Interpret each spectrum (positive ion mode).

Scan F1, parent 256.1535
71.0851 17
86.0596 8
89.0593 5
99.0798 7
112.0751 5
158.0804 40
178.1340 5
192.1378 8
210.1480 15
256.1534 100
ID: Ion C13H22NO4+, likely [M+H]+ of C13H21NO4; structure open. (p = 0.88). It comes off at 2.9 min. CE 35.
Peak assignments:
256.1534 C13H22NO4+ (precursor)
210.1480 C12H20NO2+ loss of CH2O2
192.1378 C12H18NO+ loss of CH2O2 + H2O
178.1340 C12H18O+•
158.0804 C7H12NO3+ loss of C6H10O
112.0751 C6H10NO+ loss of C7H12O3
99.0798 C6H11O+ loss of C7H11NO3
89.0593 C4H9O2+ loss of C9H13NO2
86.0596 C4H8NO+ loss of C9H14O3
71.0851 C5H11+ loss of C8H11NO4

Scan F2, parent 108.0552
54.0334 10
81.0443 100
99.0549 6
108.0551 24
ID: Ion C5H6N3+, likely [M+H]+ of C5H5N3; structure open. (p = 1.00). It comes off at 2.5 min. CE 35.
Peak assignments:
108.0551 C5H6N3+ (precursor)
81.0443 C4H5N2+ loss of HCN
54.0334 C3H4N+ loss of C2H2N2
Possible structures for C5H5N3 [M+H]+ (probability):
2-(1H-imidazol-5-yl)acetonitrile, N#CCc1cnc[nH]1 (0.41)
not listed (0.59)

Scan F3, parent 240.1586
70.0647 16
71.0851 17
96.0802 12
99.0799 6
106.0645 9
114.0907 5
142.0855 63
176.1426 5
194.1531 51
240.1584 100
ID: Ion C13H22NO3+, likely [M+H]+ of C13H21NO3; structure open. Likely class: Carboxylic acids and derivatives. (p = 0.70). It comes off at 2.3 min. CE 35.
Peak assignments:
240.1584 C13H22NO3+ (precursor)
194.1531 C12H20NO+ loss of CH2O2
176.1426 C12H18N+ loss of CH2O2 + H2O
142.0855 C7H12NO2+ loss of C6H10O
114.0907 C6H12NO+ loss of C7H10O2
106.0645 C7H8N+ loss of C6H14O3
99.0799 C6H11O+ loss of C7H11NO2
96.0802 C6H10N+ loss of C7H12O3
71.0851 C5H11+ loss of C8H11NO3
70.0647 C4H8N+ loss of C9H14O3

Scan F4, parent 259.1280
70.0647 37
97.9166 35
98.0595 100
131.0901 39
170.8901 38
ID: Ion C11H19N2O5+, likely [M+H]+ of C11H18N2O5; structure open. (p = 0.91). It comes off at 2.7 min. CE 35.
Peak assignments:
98.0595 C5H8NO+ loss of C6H11NO4
70.0647 C4H8N+ loss of C7H11NO5

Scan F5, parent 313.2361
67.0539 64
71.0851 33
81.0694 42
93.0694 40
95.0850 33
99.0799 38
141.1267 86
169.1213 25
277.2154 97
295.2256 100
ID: Ion C18H33O4+, likely [M+H]+ of C18H32O4; structure open. (p = 0.79). It comes off at 2.0 min. CE 35.
Peak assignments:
295.2256 C18H31O3+ loss of H2O
277.2154 C18H29O2+ loss of 2 H2O
169.1213 C10H17O2+ loss of C8H16O2
141.1267 C9H17O+ loss of C9H16O3
99.0799 C6H11O+
95.0850 C7H11+
93.0694 C7H9+
81.0694 C6H9+
71.0851 C5H11+
67.0539 C5H7+
Possible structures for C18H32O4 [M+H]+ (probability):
CCCCCC(=O)CCCC(=O)CCCCCCCC(=O)O (in silico) (0.14)
not listed (0.86)

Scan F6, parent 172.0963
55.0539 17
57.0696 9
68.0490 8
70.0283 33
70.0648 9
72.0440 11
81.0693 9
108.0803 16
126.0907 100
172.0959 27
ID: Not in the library, but it fragments like 1-Methylpiperidine-2-carboxylic acid (CN1CCCCC1C(=O)O) offset by +27.9949 = +CO. Ion C8H14NO3+, neutral C8H13NO3. The link is tentative. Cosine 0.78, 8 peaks. It comes off at 2.9 min. CE 35.
Peak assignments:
172.0959 C8H14NO3+ (precursor)
126.0907 C7H12NO+ loss of CH2O2
72.0440 C3H6NO+ loss of C5H8O2
70.0648 C4H8N+ loss of C4H6O3
70.0283 C3H4NO+ loss of C5H10O2
68.0490 C4H6N+ loss of C4H8O3
55.0539 C4H7+ loss of C4H7NO3

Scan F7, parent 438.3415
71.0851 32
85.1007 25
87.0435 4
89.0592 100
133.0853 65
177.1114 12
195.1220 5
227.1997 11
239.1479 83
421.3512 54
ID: Ion C22H48NO7+, likely [M+NH4]+ of C22H44O7; structure open. (p = 0.95). It comes off at 1.8 min. CE 35.
Peak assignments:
239.1479 C10H23O6+ loss of C12H25NO
227.1997 C14H27O2+
195.1220 C8H19O5+
177.1114 C8H17O4+
133.0853 C6H13O3+
89.0592 C4H9O2+
87.0435 C4H7O2+
85.1007 C6H13+
71.0851 C5H11+

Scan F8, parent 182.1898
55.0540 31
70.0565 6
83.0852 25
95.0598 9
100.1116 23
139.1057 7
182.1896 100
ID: The ion is C12H24N+. Likely class: Organonitrogen compounds. (p = 1.00). It comes off at 2.7 min. CE 35.
Peak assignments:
182.1896 C12H24N+ (precursor)
100.1116 C6H14N+ loss of C6H10
83.0852 C6H11+ loss of C6H13N
55.0540 C4H7+ loss of C8H17N

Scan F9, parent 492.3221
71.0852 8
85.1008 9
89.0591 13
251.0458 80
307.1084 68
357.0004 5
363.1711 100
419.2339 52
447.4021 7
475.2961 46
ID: The ion is C28H47NO4P+. Likely class: Organic phosphoric acids and derivatives. (p = 0.98). It comes off at 1.6 min. CE 35.
Peak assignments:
475.2961 C28H44O4P+ loss of NH3
419.2339 C24H36O4P+ loss of C4H11N
363.1711 C20H28O4P+ loss of C8H19N
307.1084 C16H20O4P+ loss of C12H27N
251.0458 C12H12O4P+
85.1008 C6H13+
71.0852 C5H11+

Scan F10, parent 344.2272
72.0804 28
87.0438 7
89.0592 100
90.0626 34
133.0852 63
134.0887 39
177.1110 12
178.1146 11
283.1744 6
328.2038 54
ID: The ion is C14H34NO8+. Likely class: Organooxygen compounds. (p = 1.00). It comes off at 2.7 min. CE 35.
Peak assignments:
283.1744 C12H27O7+ loss of C2H7NO
177.1110 C8H17O4+ loss of C6H17NO4
133.0852 C6H13O3+
89.0592 C4H9O2+
87.0438 C4H7O2+

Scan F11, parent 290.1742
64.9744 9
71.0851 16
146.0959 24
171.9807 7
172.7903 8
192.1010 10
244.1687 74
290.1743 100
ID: The ion is C17H24NO3+. (p = 0.98). It comes off at 2.1 min. CE 35.
Peak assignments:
290.1743 C17H24NO3+ (precursor)
244.1687 C16H22NO+ loss of CH2O2
192.1010 C11H14NO2+ loss of C6H10O
146.0959 C10H12N+ loss of C7H12O3
71.0851 C5H11+

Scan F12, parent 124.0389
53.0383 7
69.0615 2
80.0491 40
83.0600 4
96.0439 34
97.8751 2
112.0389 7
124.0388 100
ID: The ion is C6H6NO2+. Likely class: Pyridines and derivatives. (p = 1.00). It comes off at 3.0 min. CE 35.
Peak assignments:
124.0388 C6H6NO2+ (precursor)
96.0439 C5H6NO+ loss of CO
80.0491 C5H6N+ loss of CO2
53.0383 C4H5+ loss of C2HNO2

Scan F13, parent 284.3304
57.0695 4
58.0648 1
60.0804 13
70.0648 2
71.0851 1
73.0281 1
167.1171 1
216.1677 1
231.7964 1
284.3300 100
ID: Ion C19H42N+, likely [M]+ of C19H42N; structure open. Likely class: Organonitrogen compounds. (p = 0.96). It comes off at 2.2 min. CE 35.
Peak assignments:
284.3300 C19H42N+ (precursor)
71.0851 C5H11+
60.0804 C3H10N+
58.0648 C3H8N+
57.0695 C4H9+
Possible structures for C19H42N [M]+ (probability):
cetrimonium, CCCCCCCCCCCCCCCC[N+](C)(C)C (0.17)
not listed (0.83)

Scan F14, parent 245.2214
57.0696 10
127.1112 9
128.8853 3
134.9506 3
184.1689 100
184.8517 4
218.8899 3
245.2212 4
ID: The ion is C13H29N2O2+. (p = 0.96). It comes off at 3.0 min. CE 35.
Peak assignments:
245.2212 C13H29N2O2+ (precursor)
184.1689 C11H22NO+ loss of C2H7NO
127.1112 C8H15O+ loss of C5H14N2O
57.0696 C4H9+ loss of C9H20N2O2

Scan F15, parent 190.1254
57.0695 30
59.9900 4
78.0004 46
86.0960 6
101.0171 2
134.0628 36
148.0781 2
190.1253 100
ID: Ion C9H20NOS+, likely [M+H]+ of C9H19NOS; structure open. (p = 0.86). It comes off at 1.9 min. CE 35.
Peak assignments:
190.1253 C9H20NOS+ (precursor)
148.0781 C6H14NOS+ loss of C3H6
134.0628 C5H12NOS+ loss of C4H8
86.0960 C5H12N+ loss of C4H8OS
78.0004 CH4NOS+ loss of C8H16
59.9900 CH2NS+ loss of C8H18O
57.0695 C4H9+ loss of C5H11NOS

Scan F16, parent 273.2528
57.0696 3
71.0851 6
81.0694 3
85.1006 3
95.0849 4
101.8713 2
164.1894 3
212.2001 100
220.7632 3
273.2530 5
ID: The ion is C15H33N2O2+. (p = 0.99). It comes off at 2.8 min. CE 35.
Peak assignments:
273.2530 C15H33N2O2+ (precursor)
212.2001 C13H26NO+ loss of C2H7NO
71.0851 C5H11+

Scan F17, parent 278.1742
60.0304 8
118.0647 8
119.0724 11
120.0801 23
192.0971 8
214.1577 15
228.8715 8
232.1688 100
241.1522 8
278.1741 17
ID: Ion C16H24NO3+, likely [M+H]+ of C16H23NO3; structure open. Likely class: Carboxylic acids and derivatives. (p = 0.96). It comes off at 2.9 min. CE 35.
Peak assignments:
278.1741 C16H24NO3+ (precursor)
232.1688 C15H22NO+ loss of CH2O2
214.1577 C15H20N+ loss of CH2O2 + H2O
120.0801 C8H10N+ loss of C8H14O3
119.0724 C8H9N+•
118.0647 C8H8N+ loss of C8H16O3
Possible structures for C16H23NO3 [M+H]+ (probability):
CCCCCC(=O)CNC(Cc1ccccc1)C(=O)O (in silico) (0.18)
not listed (0.82)

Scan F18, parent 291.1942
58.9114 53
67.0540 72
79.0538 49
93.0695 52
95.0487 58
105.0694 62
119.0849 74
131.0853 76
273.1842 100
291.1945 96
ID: The ion is C18H27O3+. (p = 0.98). It comes off at 1.9 min. CE 35.
Peak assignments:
291.1945 C18H27O3+ (precursor)
273.1842 C18H25O2+ loss of H2O
131.0853 C10H11+ loss of C8H16O3
119.0849 C9H11+ loss of C9H16O3
105.0694 C8H9+ loss of C10H18O3
95.0487 C6H7O+ loss of C12H20O2
93.0695 C7H9+ loss of C11H18O3
79.0538 C6H7+
67.0540 C5H7+

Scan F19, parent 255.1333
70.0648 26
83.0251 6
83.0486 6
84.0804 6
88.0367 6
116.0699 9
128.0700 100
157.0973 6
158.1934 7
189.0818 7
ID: The ion is C12H19N2O4+. (p = 0.99). It comes off at 2.8 min. CE 35.
Peak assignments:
157.0973 C7H13N2O2+ loss of C5H6O2
128.0700 C6H10NO2+ loss of C6H9NO2
116.0699 C5H10NO2+ loss of C7H9NO2
84.0804 C5H10N+ loss of C7H9NO4
83.0486 C5H7O+ loss of C7H12N2O3
70.0648 C4H8N+ loss of C8H11NO4

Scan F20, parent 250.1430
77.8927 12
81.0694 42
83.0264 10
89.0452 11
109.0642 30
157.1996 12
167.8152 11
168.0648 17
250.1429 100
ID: The ion is C14H20NO3+. (p = 0.94). It comes off at 2.4 min. CE 35.
Peak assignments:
250.1429 C14H20NO3+ (precursor)
168.0648 C8H10NO3+ loss of C6H10
109.0642 C7H9O+ loss of C7H11NO2
81.0694 C6H9+ loss of C8H11NO3

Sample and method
Sample origin: Homo sapiens
Instrument: Obitrap ID-X Tribrid
Study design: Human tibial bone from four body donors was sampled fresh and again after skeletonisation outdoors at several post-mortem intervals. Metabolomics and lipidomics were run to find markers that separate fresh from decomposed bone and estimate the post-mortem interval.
Sample metadata: time: 2-10 days (fresh, pre-placement); decomposition stage: Fresh; method: HILIC, positive ESI, metabolomics; material: tibial bone; clinical group: deceased body donor
Project: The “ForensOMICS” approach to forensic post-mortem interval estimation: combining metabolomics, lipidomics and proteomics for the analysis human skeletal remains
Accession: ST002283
